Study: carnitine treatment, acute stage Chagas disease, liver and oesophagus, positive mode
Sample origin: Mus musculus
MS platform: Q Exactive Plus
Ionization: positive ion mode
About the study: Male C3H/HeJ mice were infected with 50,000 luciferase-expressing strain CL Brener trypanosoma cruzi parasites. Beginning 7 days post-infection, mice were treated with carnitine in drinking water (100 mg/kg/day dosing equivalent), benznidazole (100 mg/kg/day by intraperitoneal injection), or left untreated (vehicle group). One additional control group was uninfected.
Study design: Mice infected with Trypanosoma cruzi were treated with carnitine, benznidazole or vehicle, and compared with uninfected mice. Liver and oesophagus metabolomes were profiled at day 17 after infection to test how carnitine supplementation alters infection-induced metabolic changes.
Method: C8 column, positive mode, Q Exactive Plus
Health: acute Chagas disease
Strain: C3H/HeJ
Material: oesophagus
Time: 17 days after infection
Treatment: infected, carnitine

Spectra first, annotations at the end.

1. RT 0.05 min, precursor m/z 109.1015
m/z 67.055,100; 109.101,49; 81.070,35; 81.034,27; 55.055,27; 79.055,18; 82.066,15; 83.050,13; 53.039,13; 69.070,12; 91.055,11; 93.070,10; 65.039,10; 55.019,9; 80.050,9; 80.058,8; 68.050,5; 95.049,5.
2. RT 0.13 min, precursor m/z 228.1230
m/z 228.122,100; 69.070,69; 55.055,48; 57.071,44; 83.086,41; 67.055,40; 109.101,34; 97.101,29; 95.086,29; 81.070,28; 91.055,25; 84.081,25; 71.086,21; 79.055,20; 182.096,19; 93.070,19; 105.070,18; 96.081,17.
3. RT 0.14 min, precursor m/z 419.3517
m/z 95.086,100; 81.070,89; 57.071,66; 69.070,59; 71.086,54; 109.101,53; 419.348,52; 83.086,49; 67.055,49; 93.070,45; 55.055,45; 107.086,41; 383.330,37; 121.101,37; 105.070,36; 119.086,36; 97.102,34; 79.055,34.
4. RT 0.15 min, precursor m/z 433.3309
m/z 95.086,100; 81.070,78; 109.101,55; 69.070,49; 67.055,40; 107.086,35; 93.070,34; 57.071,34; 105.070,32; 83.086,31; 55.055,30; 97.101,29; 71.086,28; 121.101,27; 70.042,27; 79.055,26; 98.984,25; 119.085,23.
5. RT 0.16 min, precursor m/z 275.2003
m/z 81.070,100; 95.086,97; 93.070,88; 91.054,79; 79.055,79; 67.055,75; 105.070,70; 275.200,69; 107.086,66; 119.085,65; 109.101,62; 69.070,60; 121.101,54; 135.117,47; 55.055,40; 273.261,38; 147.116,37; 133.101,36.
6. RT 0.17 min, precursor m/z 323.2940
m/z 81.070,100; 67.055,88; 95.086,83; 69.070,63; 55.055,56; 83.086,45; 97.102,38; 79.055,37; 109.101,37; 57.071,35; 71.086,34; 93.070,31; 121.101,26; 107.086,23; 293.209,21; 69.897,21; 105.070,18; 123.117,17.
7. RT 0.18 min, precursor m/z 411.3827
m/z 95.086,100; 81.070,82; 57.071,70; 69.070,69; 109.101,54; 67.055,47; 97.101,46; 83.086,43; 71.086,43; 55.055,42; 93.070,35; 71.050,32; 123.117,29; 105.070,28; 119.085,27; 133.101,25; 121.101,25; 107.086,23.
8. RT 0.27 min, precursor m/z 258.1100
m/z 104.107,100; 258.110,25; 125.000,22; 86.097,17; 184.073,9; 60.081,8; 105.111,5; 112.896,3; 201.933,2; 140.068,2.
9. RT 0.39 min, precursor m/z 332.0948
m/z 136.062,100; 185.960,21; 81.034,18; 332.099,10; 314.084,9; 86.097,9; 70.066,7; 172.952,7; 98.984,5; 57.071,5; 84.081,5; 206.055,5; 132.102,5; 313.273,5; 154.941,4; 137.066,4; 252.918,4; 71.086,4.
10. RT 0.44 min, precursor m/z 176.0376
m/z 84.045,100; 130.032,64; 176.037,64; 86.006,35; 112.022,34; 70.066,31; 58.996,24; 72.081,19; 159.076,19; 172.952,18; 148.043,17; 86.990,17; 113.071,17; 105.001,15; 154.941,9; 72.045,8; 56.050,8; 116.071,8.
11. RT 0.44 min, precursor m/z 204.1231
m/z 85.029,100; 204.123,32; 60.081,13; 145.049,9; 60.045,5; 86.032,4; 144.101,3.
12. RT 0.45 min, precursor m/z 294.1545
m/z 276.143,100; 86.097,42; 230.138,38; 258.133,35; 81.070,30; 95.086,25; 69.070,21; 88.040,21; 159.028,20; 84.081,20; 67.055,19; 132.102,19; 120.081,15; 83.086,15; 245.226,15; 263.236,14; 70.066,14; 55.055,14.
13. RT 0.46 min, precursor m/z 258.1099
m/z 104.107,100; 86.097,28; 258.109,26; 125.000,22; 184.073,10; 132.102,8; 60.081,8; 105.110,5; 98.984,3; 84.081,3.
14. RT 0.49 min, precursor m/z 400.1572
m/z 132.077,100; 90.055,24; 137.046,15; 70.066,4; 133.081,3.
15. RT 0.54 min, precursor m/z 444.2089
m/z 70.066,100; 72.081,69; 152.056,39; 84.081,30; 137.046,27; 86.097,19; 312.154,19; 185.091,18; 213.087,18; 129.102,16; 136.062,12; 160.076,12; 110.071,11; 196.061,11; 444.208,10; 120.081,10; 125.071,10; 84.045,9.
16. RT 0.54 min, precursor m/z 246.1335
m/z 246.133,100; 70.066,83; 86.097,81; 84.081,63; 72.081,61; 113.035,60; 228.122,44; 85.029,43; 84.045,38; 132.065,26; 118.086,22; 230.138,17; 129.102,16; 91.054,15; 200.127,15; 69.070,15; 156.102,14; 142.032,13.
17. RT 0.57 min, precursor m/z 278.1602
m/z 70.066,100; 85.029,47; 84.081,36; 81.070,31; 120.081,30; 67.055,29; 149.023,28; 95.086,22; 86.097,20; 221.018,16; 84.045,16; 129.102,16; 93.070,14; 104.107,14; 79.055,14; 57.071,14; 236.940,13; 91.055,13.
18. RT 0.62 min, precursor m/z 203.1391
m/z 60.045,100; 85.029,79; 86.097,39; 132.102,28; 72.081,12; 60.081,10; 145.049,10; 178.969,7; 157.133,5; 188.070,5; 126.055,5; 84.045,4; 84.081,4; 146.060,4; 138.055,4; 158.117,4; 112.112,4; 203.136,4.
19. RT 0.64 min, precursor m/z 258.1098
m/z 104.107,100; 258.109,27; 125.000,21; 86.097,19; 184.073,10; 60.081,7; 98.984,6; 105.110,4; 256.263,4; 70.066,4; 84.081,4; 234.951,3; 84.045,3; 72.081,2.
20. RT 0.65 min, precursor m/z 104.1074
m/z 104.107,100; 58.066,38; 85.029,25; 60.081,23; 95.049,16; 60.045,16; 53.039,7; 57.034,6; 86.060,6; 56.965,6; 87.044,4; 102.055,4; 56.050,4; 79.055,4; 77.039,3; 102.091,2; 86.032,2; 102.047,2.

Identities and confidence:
1 (109.1015): The ion is C8H13+. Possibly formed in the source.
Peaks:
109.101: C8H13+ precursor
93.070: C7H9+ loss of CH4
81.070: C6H9+ loss of C2H4
79.055: C6H7+ loss of C2H6
69.070: C5H9+ loss of C3H4
67.055: C5H7+ loss of C3H6
65.039: C5H5+ loss of C3H8
55.055: C4H7+ loss of C4H6
53.039: C4H5+ loss of C4H8
2 (228.1230): The ion is C11H18NO4+.
Peaks:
228.122: C11H18NO4+ precursor
109.101: C8H13+
105.070: C8H9+
97.101: C7H13+
95.086: C7H11+
93.070: C7H9+
91.055: C7H7+
83.086: C6H11+
81.070: C6H9+
79.055: C6H7+
71.086: C5H11+
69.070: C5H9+
67.055: C5H7+
57.071: C4H9+
55.055: C4H7+
3 (419.3517): Level 3: C27H46O3 | [M+H]+ | cholestan-6-oxo-3,5-diol (LMST01010126) or isomer | CC(C)CCCC(C)C1CCC2C3CC(=O)C4(O)CC(O)CCC4(C)C3CCC12C. Class: Lipids and lipid-like molecules > Steroids and steroid derivatives.
Peaks:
419.348: C27H47O3+ precursor
383.330: C27H43O+ loss of 2 H2O
121.101: C9H13+
119.086: C9H11+
109.101: C8H13+
107.086: C8H11+
105.070: C8H9+
97.102: C7H13+
95.086: C7H11+
93.070: C7H9+
83.086: C6H11+
81.070: C6H9+
71.086: C5H11+
69.070: C5H9+
57.071: C4H9+
55.055: C4H7+
4 (433.3309): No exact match. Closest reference: Methyl Deoxycholate, COC(=O)CCC(C)C1CCC2C3CCC4CC(O)CCC4(C)C3CC(O)C12C ([M+H]+ 407.3156), shifted by +26.0157 (+C2H2). Likely C27H44O4, observed as [M+H]+. Treat the relationship as a lead only.
Peaks:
121.101: C9H13+
119.085: C9H11+
109.101: C8H13+
107.086: C8H11+
105.070: C8H9+
95.086: C7H11+
93.070: C7H9+
83.086: C6H11+
81.070: C6H9+
79.055: C6H7+
69.070: C5H9+
67.055: C5H7+
57.071: C4H9+
55.055: C4H7+
5 (275.2003): Precursor ion composition C18H27O2+; no structure assigned.
Peaks:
275.200: C18H27O2+ precursor
147.116: C11H15+
135.117: C10H15+
133.101: C10H13+
121.101: C9H13+
119.085: C9H11+
109.101: C8H13+
107.086: C8H11+
105.070: C8H9+
95.086: C7H11+
93.070: C7H9+
91.054: C7H7+
81.070: C6H9+
79.055: C6H7+
69.070: C5H9+
67.055: C5H7+
55.055: C4H7+
6 (323.2940): The ion is C21H39O2+.
Peaks:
123.117: C9H15+
121.101: C9H13+
109.101: C8H13+
107.086: C8H11+
105.070: C8H9+
97.102: C7H13+
95.086: C7H11+
93.070: C7H9+
83.086: C6H11+
81.070: C6H9+
79.055: C6H7+
71.086: C5H11+
69.070: C5H9+
67.055: C5H7+
57.071: C4H9+
55.055: C4H7+
7 (411.3827): The ion is C26H51O3+.
Peaks:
133.101: C10H13+
123.117: C9H15+
121.101: C9H13+
119.085: C9H11+
109.101: C8H13+
107.086: C8H11+
105.070: C8H9+
97.101: C7H13+
95.086: C7H11+
93.070: C7H9+
83.086: C6H11+
81.070: C6H9+
71.086: C5H11+
71.050: C4H7O+
69.070: C5H9+
67.055: C5H7+
57.071: C4H9+
55.055: C4H7+
8 (258.1100): Not annotated.
9 (332.0948): The ion is C11H19NNaO9+. Another ion of the same compound would help confirm this.
Peaks:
332.099: C11H19NNaO9+ precursor
314.084: C11H17NNaO8+ loss of H2O
136.062: C4H10NO4+
132.102: C6H14NO2+
86.097: C5H12N+
84.081: C5H10N+
81.034: C5H5O+
70.066: C4H8N+
57.071: C4H9+
10 (176.0376): The ion is C6H10NO3S+. Likely class: Carboxylic acids and derivatives.
Peaks:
176.037: C6H10NO3S+ precursor
148.043: C5H10NO2S+ loss of CO
130.032: C5H8NOS+ loss of CH2O2
116.071: C5H10NO2+ loss of COS
112.022: C5H6NS+ loss of CH2O2 + H2O
105.001: C3H5O2S+ loss of C3H5NO
86.990: C3H3OS+ loss of C3H7NO2
86.006: C3H4NS+ loss of C3H6O3
84.045: C4H6NO+ loss of C2H4O2S
72.081: C4H10N+
72.045: C3H6NO+
70.066: C4H8N+
58.996: C2H3S+
56.050: C3H6N+
11 (204.1231): C9H18NO4, seen as [M]+. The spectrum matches Acetylcarnitine, CC(=O)OC(CC(=O)O)C[N+](C)(C)C (MSI level 2). Belongs to Fatty Acyls.
Peaks:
204.123: C9H18NO4+ precursor
145.049: C6H9O4+ loss of C3H9N
144.101: C7H14NO2+ loss of C2H4O2
85.029: C4H5O2+ acylcarnitine marker
60.081: C3H10N+ protonated trimethylamine
12 (294.1545): C12H24NO7+; most likely C12H23NO7 as [M+H]+. No structure assigned.
Peaks:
276.143: C12H22NO6+ loss of H2O
258.133: C12H20NO5+ loss of 2 H2O
230.138: C11H20NO4+ loss of CH2O2 + H2O
132.102: C6H14NO2+
120.081: C8H10N+
95.086: C7H11+
88.040: C3H6NO2+
86.097: C5H12N+
84.081: C5H10N+
83.086: C6H11+
81.070: C6H9+
70.066: C4H8N+
69.070: C5H9+
67.055: C5H7+
55.055: C4H7+
13 (258.1099): Unassigned.
14 (400.1572): Unknown.
15 (444.2089): C18H30N5O8+; most likely C18H29N5O8 as [M+H]+. No structure assigned. Likely class: Polypeptides.
Peaks:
444.208: C18H30N5O8+ precursor
213.087: C9H13N2O4+
196.061: C9H10NO4+
160.076: C10H10NO+
137.046: C5H5N4O+
136.062: C5H6N5+
129.102: C6H13N2O+
125.071: C6H9N2O+
120.081: C8H10N+
110.071: C5H8N3+
86.097: C5H12N+
84.081: C5H10N+
84.045: C4H6NO+
72.081: C4H10N+
70.066: C4H8N+
Ranked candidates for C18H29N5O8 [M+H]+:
CC(C)C(NC(=O)C1CCCN1C(=O)C(N)CC(=O)O)C(=O)NC(CC(N)=O)C(=O)O (in silico) (18%)
not listed (82%)
16 (246.1335): C11H20NO5+; most likely C11H19NO5 as [M+H]+. No structure assigned. Likely class: Carboxylic acids and derivatives.
Peaks:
246.133: C11H20NO5+ precursor
156.102: C8H14NO2+ loss of C3H6O3
132.065: C5H10NO3+
118.086: C5H12NO2+
91.054: C7H7+
86.097: C5H12N+
85.029: C4H5O2+
84.081: C5H10N+
84.045: C4H6NO+
72.081: C4H10N+
70.066: C4H8N+
69.070: C5H9+
17 (278.1602): acylcarnitine; CAR 5:0;O2; C12H23NO6; [M+H]+.
Peaks:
149.023: C8H5O3+
120.081: C8H10N+
104.107: C5H14NO+
95.086: C7H11+
93.070: C7H9+
91.055: C7H7+
86.097: C5H12N+
85.029: C4H5O2+
84.081: C5H10N+
84.045: C4H6NO+
81.070: C6H9+
79.055: C6H7+
70.066: C4H8N+
67.055: C5H7+
57.071: C4H9+
18 (203.1391): The ion is C9H19N2O3+.
Peaks:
158.117: C8H16NO2+ loss of CH3NO
157.133: C8H17N2O+ loss of CH2O2
132.102: C6H14NO2+ loss of C3H5NO
126.055: C6H8NO2+ loss of C3H11NO
86.097: C5H12N+
85.029: C4H5O2+
84.081: C5H10N+
84.045: C4H6NO+
72.081: C4H10N+
60.081: C3H10N+
60.045: C2H6NO+
19 (258.1098): Unknown.
20 (104.1074): The ion is C5H14NO+. Likely class: Organonitrogen compounds. Possibly formed in the source.
Peaks:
104.107: C5H14NO+ precursor
60.081: C3H10N+ loss of C2H4O
60.045: C2H6NO+ loss of C3H8
58.066: C3H8N+ loss of C2H6O
57.034: C3H5O+ loss of C2H9N
56.050: C3H6N+ loss of C2H8O
53.039: C4H5+ loss of CH9NO
